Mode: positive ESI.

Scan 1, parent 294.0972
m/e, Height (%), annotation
55.019, 9, C3H3O+
73.029, 8, C3H5O2+
101.024, 26, C4H5O3+
103.055, 5, C8H7+
115.039, 10, C5H7O3+
120.081, 95, C8H10N+
131.050, 10, C9H7O+
134.097, 8, C9H12N+
136.076, 9, C8H10NO+
156.081, 10, C11H10N+
174.092, 16, C11H12NO+
184.075, 17, C12H10NO+
202.086, 100, C12H12NO2+
220.190, 27, 
230.081, 32, C13H12NO3+
248.092, 10, C13H14NO4+
248.129, 18, 
276.124, 8, 
Interpretation: Likely formula C14H15NO6 ([M+H]+, ion C14H16NO6+). Likely class: Carboxylic acids and derivatives. Elutes at 2.7 min.
Chance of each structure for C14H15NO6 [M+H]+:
  O=C(O)CCC(=O)C(=O)NC(Cc1ccccc1)C(=O)O (in silico) 19%
  O=C(CCC(=O)C(=O)O)NC(Cc1ccccc1)C(=O)O (in silico) 3%
  none of these 78%

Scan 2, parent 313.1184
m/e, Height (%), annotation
91.054, 38, C7H7+
105.070, 9, C8H9+
108.045, 12, C6H6NO+
119.060, 8, C7H7N2+
120.045, 29, C7H6NO+
132.081, 100, C9H10N+
148.039, 63, C8H6NO2+
211.123, 22, C14H15N2+
234.888, 6, 
239.094, 9, 
239.118, 92, C15H15N2O+
267.113, 52, C16H15N2O2+
313.115, 7, 
Interpretation: Likely formula C17H16N2O4 ([M+H]+, ion C17H17N2O4+). Elutes at 2.7 min.

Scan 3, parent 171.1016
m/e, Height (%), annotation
55.019, 8, C3H3O+
55.055, 100, C4H7+
59.050, 2, 
67.055, 10, C5H7+
69.034, 6, C4H5O+
69.071, 13, C5H9+
72.045, 26, 
79.055, 13, C6H7+
81.070, 14, C6H9+
83.050, 5, C5H7O+
83.086, 53, C6H11+
89.071, 30, 
93.070, 4, C7H9+
97.102, 53, C7H13+
100.112, 4, 
101.096, 2, 
107.086, 13, C8H11+
125.096, 12, C8H13O+
128.062, 4, 
143.086, 5, 
153.070, 11, 
171.099, 5, 
Interpretation: The ion is C9H15O3+. Likely class: Lactones. Elutes at 2.8 min.

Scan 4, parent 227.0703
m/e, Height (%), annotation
81.034, 100, C5H5O+
128.062, 6, 
131.049, 2, 
143.086, 5, C11H11+
152.062, 2, 
153.070, 10, C12H9+
157.065, 5, C11H9O+
171.080, 17, C12H11O+
181.063, 4, 
199.075, 47, C13H11O2+
227.070, 8, precursor
Interpretation: The ion is C14H11O3+. Elutes at 2.8 min.

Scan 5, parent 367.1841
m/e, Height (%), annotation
140.068, 20, C5H11NNaO2+
154.083, 16, C6H13NNaO2+
155.031, 14, 
193.081, 4, 
250.106, 4, C11H17NNaO4+
253.152, 63, C11H22N2NaO3+
254.099, 59, 
268.116, 70, C11H19NNaO5+
303.331, 4, 
367.185, 100, precursor
Interpretation: Likely formula C16H28N2O6 ([M+Na]+, ion C16H28N2NaO6+). Likely class: Carboxylic acids and derivatives. Elutes at 2.8 min.
Chance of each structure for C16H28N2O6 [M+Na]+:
  CC(C)CC(NC(=O)CCCC(=O)O)C(=O)NC(C(=O)O)C(C)C (in silico) 7%
  CC(C)CC(NC(=O)C(NC(=O)CCCC(=O)O)C(C)C)C(=O)O (in silico) 3%
  none of these 90%

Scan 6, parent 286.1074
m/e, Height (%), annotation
80.050, 3, 
131.049, 3, 
181.065, 17, C13H9O+
183.068, 3, 
196.076, 3, 
198.091, 100, C13H12NO+
226.086, 37, C14H12NO2+
258.112, 33, C15H16NO3+
Interpretation: The ion is C16H16NO4+. Elutes at 2.8 min.

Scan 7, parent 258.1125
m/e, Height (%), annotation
80.050, 3, 
131.049, 3, 
181.065, 12, C13H9O+
196.076, 4, 
198.091, 100, C13H12NO+
258.112, 31, precursor
Interpretation: The ion is C15H16NO3+. Elutes at 2.8 min.

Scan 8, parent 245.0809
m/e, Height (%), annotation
70.066, 6, 
81.034, 100, C5H5O+
86.097, 2, 
91.055, 3, 
105.034, 5, C7H5O+
120.081, 7, 
121.029, 3, 
128.062, 5, 
131.049, 2, 
143.086, 5, C11H11+
153.070, 10, C12H9+
157.065, 5, C11H9O+
171.080, 28, C12H11O+
181.064, 6, 
199.075, 61, C13H11O2+
227.070, 31, C14H11O3+
245.081, 3, precursor
Interpretation: Likely formula C14H12O4 ([M+H]+, ion C14H13O4+). Elutes at 2.8 min.

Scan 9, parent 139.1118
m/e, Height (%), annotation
55.019, 8, C3H3O+
55.055, 43, C4H7+
56.965, 5, 
57.034, 6, C3H5O+
67.055, 24, C5H7+
69.034, 8, C4H5O+
69.071, 100, C5H9+
71.050, 5, C4H7O+
79.055, 28, C6H7+
81.070, 59, C6H9+
83.050, 19, C5H7O+
83.086, 5, C6H11+
91.054, 3, 
93.070, 70, C7H9+
95.050, 3, 
95.086, 70, C7H11+
97.065, 23, C6H9O+
97.102, 12, C7H13+
111.117, 5, C8H15+
115.970, 2, 
116.966, 4, 
121.101, 44, C9H13+
139.112, 65, precursor
Interpretation: The ion is C9H15O+. Elutes at 2.8 min.

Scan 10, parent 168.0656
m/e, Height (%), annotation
53.039, 1, 
55.055, 1, 
68.050, 2, C4H6N+
69.070, 1, 
80.050, 2, C5H6N+
81.034, 4, C5H5O+
94.066, 1, 
116.966, 2, 
122.060, 7, C7H8NO+
122.097, 20, 
126.055, 7, C6H8NO2+
139.982, 1, 
140.071, 1, 
144.962, 1, 
150.055, 34, C8H8NO2+
168.066, 100, precursor
Interpretation: Likely formula C8H9NO3 ([M+H]+, ion C8H10NO3+). Elutes at 2.8 min.

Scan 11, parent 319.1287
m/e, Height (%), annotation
55.055, 7, C4H7+
98.061, 21, C5H8NO+
120.081, 100, C8H10N+
126.055, 75, C6H8NO2+
130.066, 3, 
144.066, 53, C6H10NO3+
154.050, 49, C7H8NO3+
225.231, 4, 
255.112, 3, 
273.123, 27, C15H17N2O3+
Interpretation: Likely formula C16H18N2O5 ([M+H]+, ion C16H19N2O5+). Likely class: Carboxylic acids and derivatives. Elutes at 2.8 min.

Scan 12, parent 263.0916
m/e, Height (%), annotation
53.039, 4, 
55.018, 4, C3H3O+
81.034, 34, C5H5O+
117.070, 7, C9H9+
119.049, 18, C8H7O+
121.028, 5, C7H5O2+
129.070, 7, C10H9+
141.070, 24, C11H9+
143.086, 11, C11H11+
145.028, 14, C9H5O2+
145.065, 8, C10H9O+
147.044, 22, C9H7O2+
153.070, 14, C12H9+
155.085, 4, 
169.065, 37, C12H9O+
171.081, 22, C12H11O+
173.059, 5, C11H9O2+
175.040, 7, C10H7O3+
181.065, 12, C13H9O+
183.044, 5, C12H7O2+
187.076, 15, C12H11O2+
189.054, 5, C11H9O3+
199.076, 11, C13H11O2+
215.070, 100, C13H11O3+
222.855, 4, 
227.071, 8, C14H11O3+
245.080, 4, 
263.090, 5, precursor
Interpretation: The ion is C14H15O5+. Elutes at 2.8 min.

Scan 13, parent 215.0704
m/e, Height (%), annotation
55.019, 4, C3H3O+
69.034, 2, 
72.081, 2, 
74.097, 14, 
81.034, 4, 
83.086, 3, 
91.055, 8, C7H7+
95.013, 7, C5H3O2+
97.101, 2, 
100.865, 2, 
103.055, 4, C8H7+
115.055, 6, C9H7+
116.053, 3, 
117.070, 3, 
119.049, 20, C8H7O+
121.076, 3, 
131.086, 8, C10H11+
141.070, 100, C11H9+
144.057, 3, 
145.028, 4, C9H5O2+
147.044, 12, C9H7O2+
159.080, 6, C11H11O+
163.038, 3, 
169.065, 65, C12H9O+
174.219, 3, 
187.075, 21, C12H11O2+
197.060, 2, 
215.069, 39, precursor
Interpretation: The ion is C13H11O3+. Possibly an in-source product of scan 12. Elutes at 2.8 min.

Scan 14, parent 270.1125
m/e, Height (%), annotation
50.924, 3, 
105.070, 69, C8H9+
166.050, 7, C8H8NO3+
182.097, 4, 
224.107, 65, C15H14NO+
224.128, 4, 
229.053, 4, 
252.070, 4, 
252.102, 100, C16H14NO2+
270.112, 17, precursor
Interpretation: Likely formula C16H15NO3 ([M+H]+, ion C16H16NO3+). Elutes at 2.8 min.

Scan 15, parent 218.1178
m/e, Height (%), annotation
65.039, 3, 
80.050, 14, C5H6N+
91.054, 2, 
93.070, 4, C7H9+
94.066, 4, C6H8N+
105.070, 24, C8H9+
121.065, 100, C8H9O+
144.081, 3, 
172.076, 3, 
176.072, 3, 
188.107, 17, C12H14NO+
190.086, 6, C11H12NO2+
194.944, 6, 
200.072, 4, 
200.107, 39, C13H14NO+
218.118, 7, precursor
Interpretation: The ion is C13H16NO2+. Elutes at 2.9 min.

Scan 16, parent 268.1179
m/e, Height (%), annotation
69.070, 43, C5H9+
77.003, 4, 
98.060, 13, C5H8NO+
101.097, 4, C6H13O+
136.062, 8, C4H10NO4+
140.070, 12, C7H10NO2+
166.123, 4, C10H16NO+
194.118, 100, C11H16NO2+
222.113, 23, C12H16NO3+
250.105, 5, 
Interpretation: Likely formula C13H17NO5 ([M+H]+, ion C13H18NO5+). Elutes at 2.9 min.
Chance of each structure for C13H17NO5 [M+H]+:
  CC(C)C(C(=O)O)N1C(=O)C2C3CCC(O3)C2C1=O 16%
  CC(C(=O)O)N1C(=O)C2(C)C3CCC(O3)C2(C)C1=O 3%
  none of these 81%

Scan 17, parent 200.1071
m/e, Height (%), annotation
74.097, 11, 
75.100, 7, 
80.050, 24, C5H6N+
86.097, 23, 
87.044, 3, 
87.874, 3, 
93.070, 5, C7H9+
94.065, 10, C6H8N+
107.049, 11, C7H7O+
115.039, 3, 
116.070, 4, 
121.065, 63, C8H9O+
127.035, 3, 
133.065, 6, C9H9O+
155.162, 3, 
172.075, 4, 
194.944, 9, 
198.092, 4, 
200.107, 100, precursor
Interpretation: The ion is C13H14NO+. Elutes at 2.9 min.

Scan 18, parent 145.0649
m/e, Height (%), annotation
53.039, 4, 
55.019, 2, 
57.034, 2, 
71.050, 19, 
81.034, 5, C5H5O+
85.029, 2, 
91.055, 12, C7H7+
99.044, 41, 
100.112, 4, 
115.054, 39, C9H7+
117.070, 100, C9H9+
121.966, 5, 
122.020, 3, 
127.039, 10, 
145.065, 24, precursor
Interpretation: The ion is C10H9O+. Elutes at 2.9 min.

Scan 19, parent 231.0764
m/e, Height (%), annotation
55.019, 4, 
81.034, 3, 
129.070, 3, 
130.065, 15, C9H8N+
132.081, 3, 
133.064, 2, 
141.070, 3, 
145.065, 2, 
146.060, 5, C9H8NO+
157.065, 3, 
159.092, 14, C10H11N2+
165.018, 3, 
167.059, 2, 
173.059, 2, 
175.076, 3, 
185.071, 100, C11H9N2O+
188.070, 3, 
203.069, 3, 
231.078, 24, precursor
Interpretation: The ion is C12H11N2O3+. Elutes at 2.9 min.

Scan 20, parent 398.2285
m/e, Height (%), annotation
55.055, 4, C4H7+
70.066, 32, C4H8N+
72.081, 100, C4H10N+
86.097, 3, 
116.071, 95, C5H10NO2+
156.102, 9, C8H14NO2+
168.070, 2, 
218.956, 11, 
303.318, 2, 
Interpretation: Likely formula C19H31N3O6 ([M+H]+, ion C19H32N3O6+). Likely class: Carboxylic acids and derivatives. Elutes at 2.9 min.

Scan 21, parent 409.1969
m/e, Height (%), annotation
86.097, 21, C5H12N+
87.044, 2, 
91.054, 3, 
115.039, 8, C5H7O3+
117.948, 2, 
119.049, 5, C8H7O+
132.102, 4, 
133.830, 2, 
136.076, 100, C8H10NO+
179.970, 2, 
200.127, 5, 
232.096, 9, 
250.107, 13, C13H16NO4+
303.339, 3, 
328.220, 3, 
Interpretation: Likely formula C20H28N2O7 ([M+H]+, ion C20H29N2O7+). Likely class: Carboxylic acids and derivatives. Elutes at 2.9 min.

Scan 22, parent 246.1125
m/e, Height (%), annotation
80.050, 8, C5H6N+
91.055, 3, 
93.070, 5, C7H9+
94.066, 5, C6H8N+
103.054, 2, 
105.070, 2, 
107.049, 7, C7H7O+
108.045, 4, C6H6NO+
121.065, 100, C8H9O+
133.065, 8, C9H9O+
188.107, 7, C12H14NO+
198.091, 2, 
200.107, 44, C13H14NO+
210.092, 2, 
218.117, 2, 
221.196, 2, 
228.102, 59, C14H14NO2+
246.113, 4, precursor
Interpretation: The ion is C14H16NO3+. Elutes at 2.9 min.

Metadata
The study covers: Botrytis cinerea, Bacillus subtilis
Acquired on: Q Exactive HF
This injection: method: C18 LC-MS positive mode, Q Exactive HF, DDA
Title: Botrytis-Bacillus - Interaction
MassIVE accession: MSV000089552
